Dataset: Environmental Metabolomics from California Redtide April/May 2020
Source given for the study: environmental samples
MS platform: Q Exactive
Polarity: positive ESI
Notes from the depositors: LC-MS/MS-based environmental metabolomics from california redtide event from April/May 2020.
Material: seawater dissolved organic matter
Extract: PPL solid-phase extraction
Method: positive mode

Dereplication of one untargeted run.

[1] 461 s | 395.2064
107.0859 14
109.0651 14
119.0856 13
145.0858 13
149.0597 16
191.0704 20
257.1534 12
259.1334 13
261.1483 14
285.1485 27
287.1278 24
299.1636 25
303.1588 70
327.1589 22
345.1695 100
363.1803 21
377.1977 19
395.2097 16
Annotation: Ion C21H31O7+, likely [M+H]+ of C21H30O7; structure open.
Peak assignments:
- m/z 107.0859 C8H11+
- m/z 109.0651 C7H9O+
- m/z 119.0856 C9H11+
- m/z 149.0597 C9H9O2+
- m/z 191.0704 C11H11O3+
- m/z 257.1534 C17H21O2+
- m/z 259.1334 C16H19O3+
- m/z 261.1483 C16H21O3+
- m/z 285.1485 C18H21O3+
- m/z 299.1636 C19H23O3+ loss of C2H8O4
- m/z 303.1588 C18H23O4+ loss of C3H8O3
- m/z 327.1589 C20H23O4+ loss of CH8O3
- m/z 345.1695 C20H25O5+ loss of CH6O2
- m/z 363.1803 C20H27O6+ loss of CH4O
- m/z 395.2097 C21H31O7+ precursor

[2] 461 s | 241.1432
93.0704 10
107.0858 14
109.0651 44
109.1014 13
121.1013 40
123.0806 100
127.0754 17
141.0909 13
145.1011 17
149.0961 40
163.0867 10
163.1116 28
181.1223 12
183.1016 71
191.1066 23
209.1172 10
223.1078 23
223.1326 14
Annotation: Composition C13H21O4+; not identified further.
Peak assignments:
- m/z 93.0704 C7H9+
- m/z 107.0858 C8H11+
- m/z 109.0651 C7H9O+
- m/z 109.1014 C8H13+
- m/z 123.0806 C8H11O+
- m/z 127.0754 C7H11O2+
- m/z 141.0909 C8H13O2+
- m/z 149.0961 C10H13O+ loss of C3H8O3
- m/z 163.1116 C11H15O+ loss of C2H6O3
- m/z 181.1223 C11H17O2+ loss of C2H4O2
- m/z 183.1016 C10H15O3+ loss of C3H6O
- m/z 191.1066 C12H15O2+ loss of CH6O2
- m/z 209.1172 C12H17O3+ loss of CH4O
- m/z 223.1326 C13H19O3+ loss of H2O

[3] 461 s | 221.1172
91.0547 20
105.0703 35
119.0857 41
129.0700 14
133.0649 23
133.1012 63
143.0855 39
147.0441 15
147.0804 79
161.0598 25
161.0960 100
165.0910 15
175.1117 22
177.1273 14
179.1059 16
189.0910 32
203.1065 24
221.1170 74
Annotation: Composition C13H17O3+; not identified further.
Peak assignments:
- m/z 91.0547 C7H7+
- m/z 105.0703 C8H9+
- m/z 119.0857 C9H11+
- m/z 129.0700 C10H9+ loss of C3H8O3
- m/z 133.0649 C9H9O+ loss of C4H8O2
- m/z 143.0855 C11H11+ loss of C2H6O3
- m/z 147.0441 C9H7O2+ loss of C4H10O
- m/z 147.0804 C10H11O+ loss of C3H6O2
- m/z 161.0598 C10H9O2+ loss of C3H8O
- m/z 161.0960 C11H13O+ loss of C2H4O2
- m/z 165.0910 C10H13O2+ loss of C3H4O
- m/z 175.1117 C12H15O+ loss of CH2O2
- m/z 177.1273 C12H17O+ loss of CO2
- m/z 179.1059 C11H15O2+ loss of C2H2O
- m/z 189.0910 C12H13O2+ loss of CH4O
- m/z 203.1065 C13H15O2+ loss of H2O
- m/z 221.1170 C13H17O3+ precursor

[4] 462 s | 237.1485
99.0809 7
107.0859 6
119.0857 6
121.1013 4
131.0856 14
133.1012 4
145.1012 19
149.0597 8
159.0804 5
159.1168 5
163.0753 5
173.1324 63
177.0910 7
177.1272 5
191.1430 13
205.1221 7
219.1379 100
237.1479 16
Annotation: Ion C14H21O3+, likely [M+H]+ of C14H20O3; structure open.
Peak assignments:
- m/z 99.0809 C6H11O+
- m/z 107.0859 C8H11+
- m/z 119.0857 C9H11+
- m/z 149.0597 C9H9O2+ loss of C5H12O
- m/z 159.0804 C11H11O+ loss of C3H10O2
- m/z 159.1168 C12H15+ loss of C2H6O3
- m/z 163.0753 C10H11O2+ loss of C4H10O
- m/z 173.1324 C13H17+ loss of CH2O2 + H2O
- m/z 177.0910 C11H13O2+ loss of C3H8O
- m/z 177.1272 C12H17O+ loss of C2H4O2
- m/z 191.1430 C13H19O+ loss of CH2O2
- m/z 205.1221 C13H17O2+ loss of CH4O
- m/z 219.1379 C14H19O2+ loss of H2O
- m/z 237.1479 C14H21O3+ precursor

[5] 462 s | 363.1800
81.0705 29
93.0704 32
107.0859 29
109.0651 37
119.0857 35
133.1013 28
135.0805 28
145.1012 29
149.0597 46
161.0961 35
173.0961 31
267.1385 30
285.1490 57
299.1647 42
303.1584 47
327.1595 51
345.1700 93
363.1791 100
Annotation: Composition C20H27O6+; not identified further.
Peak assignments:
- m/z 81.0705 C6H9+
- m/z 93.0704 C7H9+
- m/z 107.0859 C8H11+
- m/z 109.0651 C7H9O+
- m/z 119.0857 C9H11+
- m/z 149.0597 C9H9O2+
- m/z 161.0961 C11H13O+
- m/z 173.0961 C12H13O+
- m/z 267.1385 C18H19O2+ loss of C2H8O4
- m/z 285.1490 C18H21O3+ loss of C2H6O3
- m/z 299.1647 C19H23O3+ loss of CH2O2 + H2O
- m/z 303.1584 C18H23O4+ loss of C2H4O2
- m/z 327.1595 C20H23O4+ loss of 2 H2O
- m/z 345.1700 C20H25O5+ loss of H2O
- m/z 363.1791 C20H27O6+ precursor

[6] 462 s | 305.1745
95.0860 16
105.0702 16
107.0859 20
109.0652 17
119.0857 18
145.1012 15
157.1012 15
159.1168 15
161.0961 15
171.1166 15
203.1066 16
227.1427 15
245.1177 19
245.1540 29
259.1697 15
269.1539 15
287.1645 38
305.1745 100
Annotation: Composition C18H25O4+; not identified further.
Peak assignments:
- m/z 95.0860 C7H11+
- m/z 105.0702 C8H9+
- m/z 107.0859 C8H11+
- m/z 109.0652 C7H9O+
- m/z 119.0857 C9H11+
- m/z 157.1012 C12H13+
- m/z 159.1168 C12H15+
- m/z 161.0961 C11H13O+
- m/z 171.1166 C13H15+
- m/z 203.1066 C13H15O2+
- m/z 227.1427 C16H19O+ loss of C2H6O3
- m/z 245.1177 C15H17O3+ loss of C3H8O
- m/z 245.1540 C16H21O2+ loss of C2H4O2
- m/z 259.1697 C17H23O2+ loss of CH2O2
- m/z 269.1539 C18H21O2+ loss of 2 H2O
- m/z 287.1645 C18H23O3+ loss of H2O
- m/z 305.1745 C18H25O4+ precursor

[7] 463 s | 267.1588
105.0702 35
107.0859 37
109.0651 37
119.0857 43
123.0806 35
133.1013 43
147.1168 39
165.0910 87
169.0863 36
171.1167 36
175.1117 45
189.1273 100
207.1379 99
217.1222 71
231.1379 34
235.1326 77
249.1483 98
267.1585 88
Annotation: Composition C15H23O4+; not identified further.
Structure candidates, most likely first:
- CC1=COC2OC3(C)CCC4C(C)CCC1C24OO3 as [M+H]+: 4%
- COC12CCC(C)(CC3OC(=O)CC3C=CC1C)O2 as [M+H]+: 4%
- Dihydroartemisinin, CC1CCC2C(C)C(O)OC3OC4(C)CCC1C32OO4 as [M+H-H2O]+: 3%
- not listed: 89%
Peak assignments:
- m/z 105.0702 C8H9+
- m/z 107.0859 C8H11+
- m/z 109.0651 C7H9O+
- m/z 119.0857 C9H11+
- m/z 123.0806 C8H11O+
- m/z 147.1168 C11H15+
- m/z 165.0910 C10H13O2+
- m/z 169.0863 C9H13O3+ loss of C6H10O
- m/z 171.1167 C13H15+ loss of C2H8O4
- m/z 175.1117 C12H15O+ loss of C3H8O3
- m/z 189.1273 C13H17O+ loss of C2H6O3
- m/z 207.1379 C13H19O2+ loss of C2H4O2
- m/z 217.1222 C14H17O2+ loss of CH6O2
- m/z 231.1379 C15H19O2+ loss of 2 H2O
- m/z 235.1326 C14H19O3+ loss of CH4O
- m/z 249.1483 C15H21O3+ loss of H2O
- m/z 267.1585 C15H23O4+ precursor

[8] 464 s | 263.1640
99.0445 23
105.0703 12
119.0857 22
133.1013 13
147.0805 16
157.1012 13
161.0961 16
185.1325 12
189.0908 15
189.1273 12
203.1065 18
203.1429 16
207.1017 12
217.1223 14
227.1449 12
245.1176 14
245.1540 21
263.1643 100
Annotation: Composition C16H23O3+; not identified further.
Peak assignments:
- m/z 99.0445 C5H7O2+
- m/z 105.0703 C8H9+
- m/z 119.0857 C9H11+
- m/z 147.0805 C10H11O+
- m/z 157.1012 C12H13+
- m/z 161.0961 C11H13O+
- m/z 185.1325 C14H17+ loss of C2H6O3
- m/z 189.0908 C12H13O2+ loss of C4H10O
- m/z 189.1273 C13H17O+ loss of C3H6O2
- m/z 203.1065 C13H15O2+ loss of C3H8O
- m/z 203.1429 C14H19O+ loss of C2H4O2
- m/z 207.1017 C12H15O3+ loss of C4H8
- m/z 217.1223 C14H17O2+ loss of C2H6O
- m/z 245.1540 C16H21O2+ loss of H2O
- m/z 263.1643 C16H23O3+ precursor
